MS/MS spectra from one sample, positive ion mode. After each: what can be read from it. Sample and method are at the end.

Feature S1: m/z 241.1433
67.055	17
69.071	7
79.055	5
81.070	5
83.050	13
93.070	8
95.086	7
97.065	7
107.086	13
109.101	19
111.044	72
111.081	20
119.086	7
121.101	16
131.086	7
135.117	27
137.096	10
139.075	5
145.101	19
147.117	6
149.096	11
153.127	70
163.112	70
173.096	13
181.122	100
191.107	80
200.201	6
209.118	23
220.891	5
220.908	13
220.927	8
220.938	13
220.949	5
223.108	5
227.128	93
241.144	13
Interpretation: Peaks explained: 227.128 C12H19O4+, 181.122 C11H17O2+. Ion C13H21O4+, likely [M+H]+ of C13H20O4; structure open. Eluted at 431 s.
Candidates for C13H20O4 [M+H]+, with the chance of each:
0.09 methyl 7-(3-hydroxy-5-oxocyclopenten-1-yl)heptanoate, COC(=O)CCCCCCC1=CC(O)CC1=O
0.09 methyl 7-(2,5-dioxocyclopentyl)heptanoate, COC(=O)CCCCCCC1C(=O)CCC1=O
0.04 methyl 7-(2-methyl-5-oxo-2H-furan-4-yl)heptanoate, COC(=O)CCCCCCC1=CC(C)OC1=O
0.04 methyl 7-(4-hydroxy-5-oxocyclopenten-1-yl)heptanoate, COC(=O)CCCCCCC1=CCC(O)C1=O
0.74 none of these

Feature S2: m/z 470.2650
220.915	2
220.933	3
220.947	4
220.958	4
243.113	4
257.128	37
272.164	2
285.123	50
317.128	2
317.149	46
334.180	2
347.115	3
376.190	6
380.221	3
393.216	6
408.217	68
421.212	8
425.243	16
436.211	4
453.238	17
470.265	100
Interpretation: Fragment formulas: 453.238 C26H33N2O5+, 421.212 C25H29N2O4+, 408.217 C25H30NO4+, 317.149 C17H21N2O4+, 285.123 C16H17N2O3+, 257.128 C15H17N2O2+. Ion formula C26H36N3O5+; adduct and structure open. Eluted at 412 s.

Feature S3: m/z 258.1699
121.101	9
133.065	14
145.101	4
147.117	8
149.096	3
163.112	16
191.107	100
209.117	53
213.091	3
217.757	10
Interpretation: Ion C13H24NO4+, likely [M+NH4]+ of C13H20O4; structure open. Eluted at 430 s.

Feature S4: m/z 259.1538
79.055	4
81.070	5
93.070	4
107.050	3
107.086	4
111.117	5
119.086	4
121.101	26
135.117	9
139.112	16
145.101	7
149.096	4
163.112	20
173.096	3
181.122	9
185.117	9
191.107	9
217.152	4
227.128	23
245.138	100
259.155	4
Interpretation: Fragment formulas: 245.138 C12H21O5+, 227.128 C12H19O4+, 121.101 C9H13+. Ion formula C13H23O5+; adduct and structure open. Eluted at 407 s.

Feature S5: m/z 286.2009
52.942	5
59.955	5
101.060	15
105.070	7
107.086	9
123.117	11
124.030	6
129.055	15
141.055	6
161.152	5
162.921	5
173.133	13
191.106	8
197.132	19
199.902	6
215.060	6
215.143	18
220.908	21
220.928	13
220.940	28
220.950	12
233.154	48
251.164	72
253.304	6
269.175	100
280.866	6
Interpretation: Peaks explained: 269.175 C15H25O4+, 251.164 C15H23O3+, 233.154 C15H21O2+, 197.132 C15H17+. Ion formula C15H28NO4+; adduct and structure open. Eluted at 395 s.

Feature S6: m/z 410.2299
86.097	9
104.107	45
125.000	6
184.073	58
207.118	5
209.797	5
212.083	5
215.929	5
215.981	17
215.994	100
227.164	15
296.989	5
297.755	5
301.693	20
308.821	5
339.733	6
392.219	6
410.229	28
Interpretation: Fragments: 184.073 C5H15NO4P+, 104.107 C5H14NO+. LPC 10:1, C18H36NO7P, [M+H]+; lysophosphatidylcholine by its class-specific fragments. Eluted at 411 s.

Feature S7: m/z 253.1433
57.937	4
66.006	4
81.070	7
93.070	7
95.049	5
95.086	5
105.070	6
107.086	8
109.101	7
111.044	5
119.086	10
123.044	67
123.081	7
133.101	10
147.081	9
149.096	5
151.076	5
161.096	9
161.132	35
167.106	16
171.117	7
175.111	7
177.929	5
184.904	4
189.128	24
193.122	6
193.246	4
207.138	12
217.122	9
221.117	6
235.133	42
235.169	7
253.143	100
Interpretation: Ion C14H21O4+, likely [M+H]+ of C14H20O4; structure open. Eluted at 397 s.

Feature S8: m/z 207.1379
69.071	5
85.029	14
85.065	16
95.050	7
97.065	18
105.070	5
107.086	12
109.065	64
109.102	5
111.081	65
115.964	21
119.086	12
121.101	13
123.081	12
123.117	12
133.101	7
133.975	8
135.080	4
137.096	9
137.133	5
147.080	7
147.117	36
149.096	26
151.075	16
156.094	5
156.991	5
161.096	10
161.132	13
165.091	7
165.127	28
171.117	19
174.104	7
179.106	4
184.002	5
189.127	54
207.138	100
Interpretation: Fragment formulas: 111.081 C7H11O+, 109.065 C7H9O+. Ion formula C13H19O2+; adduct and structure open. Eluted at 431 s.

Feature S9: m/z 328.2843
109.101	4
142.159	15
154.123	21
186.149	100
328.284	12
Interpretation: Fragment formulas: 186.149 C10H20NO2+, 154.123 C9H16NO+. Tentative composition C19H38NO3+. Eluted at 421 s.

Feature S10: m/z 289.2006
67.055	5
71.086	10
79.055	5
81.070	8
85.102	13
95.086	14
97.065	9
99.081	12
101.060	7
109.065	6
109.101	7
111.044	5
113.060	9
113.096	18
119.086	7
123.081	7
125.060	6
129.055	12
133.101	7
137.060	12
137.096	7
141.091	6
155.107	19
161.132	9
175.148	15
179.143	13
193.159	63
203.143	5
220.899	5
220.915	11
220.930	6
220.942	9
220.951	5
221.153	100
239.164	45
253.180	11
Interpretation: Peaks explained: 239.164 C14H23O3+, 221.153 C14H21O2+, 193.159 C13H21O+. Ion C15H29O5+, likely [M+H]+ of C15H28O5; structure open. Eluted at 407 s.

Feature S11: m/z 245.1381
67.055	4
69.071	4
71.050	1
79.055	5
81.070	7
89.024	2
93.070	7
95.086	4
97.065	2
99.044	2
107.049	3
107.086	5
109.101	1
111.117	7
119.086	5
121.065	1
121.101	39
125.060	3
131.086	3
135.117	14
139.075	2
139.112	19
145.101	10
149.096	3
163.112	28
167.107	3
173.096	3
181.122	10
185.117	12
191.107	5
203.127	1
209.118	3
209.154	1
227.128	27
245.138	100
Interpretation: Fragment formulas: 227.128 C12H19O4+, 185.117 C10H17O3+, 163.112 C11H15O+, 139.112 C9H15O+, 135.117 C10H15+, 121.101 C9H13+. Ion formula C12H21O5+; adduct and structure open. Eluted at 406 s.

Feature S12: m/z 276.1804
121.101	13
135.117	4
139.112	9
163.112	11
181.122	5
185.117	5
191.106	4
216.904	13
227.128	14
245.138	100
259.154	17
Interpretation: Main product ions: 259.154 C13H23O5+, 245.138 C12H21O5+. Ion formula C13H26NO5+; adduct and structure open. Eluted at 407 s.

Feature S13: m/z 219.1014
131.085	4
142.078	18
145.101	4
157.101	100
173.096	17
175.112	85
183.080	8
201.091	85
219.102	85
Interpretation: Assigned ions: 175.112 C12H15O+, 157.101 C12H13+. Ion C13H15O3+, likely [M+H]+ of C13H14O3; structure open. Eluted at 414 s.

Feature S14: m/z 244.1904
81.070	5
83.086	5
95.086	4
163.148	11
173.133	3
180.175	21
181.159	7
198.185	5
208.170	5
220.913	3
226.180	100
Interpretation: Main product ions: 226.180 C13H24NO2+, 198.185 C12H24NO+, 181.159 C12H21O+, 180.175 C12H22N+, 163.148 C12H19+, 83.086 C6H11+. Ion C13H26NO3+, likely [M+H]+ of C13H25NO3; structure open. Likely class: Fatty Acyls. Eluted at 423 s.
Candidates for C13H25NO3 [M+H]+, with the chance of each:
0.21 13-amino-13-oxotridecanoic acid, NC(=O)CCCCCCCCCCCC(=O)O (in silico)
0.79 none of these

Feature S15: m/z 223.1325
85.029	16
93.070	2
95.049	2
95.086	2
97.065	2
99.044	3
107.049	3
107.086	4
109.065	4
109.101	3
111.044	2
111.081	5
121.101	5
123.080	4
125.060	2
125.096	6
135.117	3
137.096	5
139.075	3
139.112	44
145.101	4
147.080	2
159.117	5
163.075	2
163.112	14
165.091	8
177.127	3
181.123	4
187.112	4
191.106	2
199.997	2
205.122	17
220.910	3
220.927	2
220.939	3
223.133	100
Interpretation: Assigned ions: 205.122 C13H17O2+, 139.112 C9H15O+. Ion formula C13H19O3+; adduct and structure open. Eluted at 400 s.

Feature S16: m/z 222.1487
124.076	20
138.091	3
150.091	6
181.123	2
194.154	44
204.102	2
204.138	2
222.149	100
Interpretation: Fragments: 194.154 C12H20NO+, 150.091 C9H12NO+, 138.091 C8H12NO+, 124.076 C7H10NO+. Ion formula C13H20NO2+; adduct and structure open. Eluted at 419 s.

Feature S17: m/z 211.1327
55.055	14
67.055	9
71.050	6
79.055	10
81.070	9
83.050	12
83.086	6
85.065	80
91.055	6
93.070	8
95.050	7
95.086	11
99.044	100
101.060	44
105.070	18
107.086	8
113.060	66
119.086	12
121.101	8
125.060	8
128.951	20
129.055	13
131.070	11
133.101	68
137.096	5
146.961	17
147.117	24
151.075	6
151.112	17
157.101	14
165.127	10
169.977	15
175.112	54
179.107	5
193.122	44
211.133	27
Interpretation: Ion formula C12H19O3+; adduct and structure open. Eluted at 433 s.

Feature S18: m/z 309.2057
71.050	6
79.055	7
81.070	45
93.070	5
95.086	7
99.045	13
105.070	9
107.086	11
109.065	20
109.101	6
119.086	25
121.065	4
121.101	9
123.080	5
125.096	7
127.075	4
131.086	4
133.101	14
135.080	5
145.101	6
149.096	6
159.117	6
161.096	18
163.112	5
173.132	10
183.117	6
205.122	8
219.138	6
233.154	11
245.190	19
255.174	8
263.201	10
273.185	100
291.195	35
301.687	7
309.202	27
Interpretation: Fragments: 273.185 C18H25O2+, 119.086 C9H11+, 81.070 C6H9+. Ion formula C18H29O4+; adduct and structure open. Eluted at 435 s.

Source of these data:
Organism listed for the study: Synechococcus and Environmental
MS platform: Q-Exactive HF
Preparation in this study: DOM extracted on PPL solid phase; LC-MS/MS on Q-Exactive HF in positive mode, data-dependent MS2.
Sample: method: Q-Exactive HF, positive mode, MS2
Title: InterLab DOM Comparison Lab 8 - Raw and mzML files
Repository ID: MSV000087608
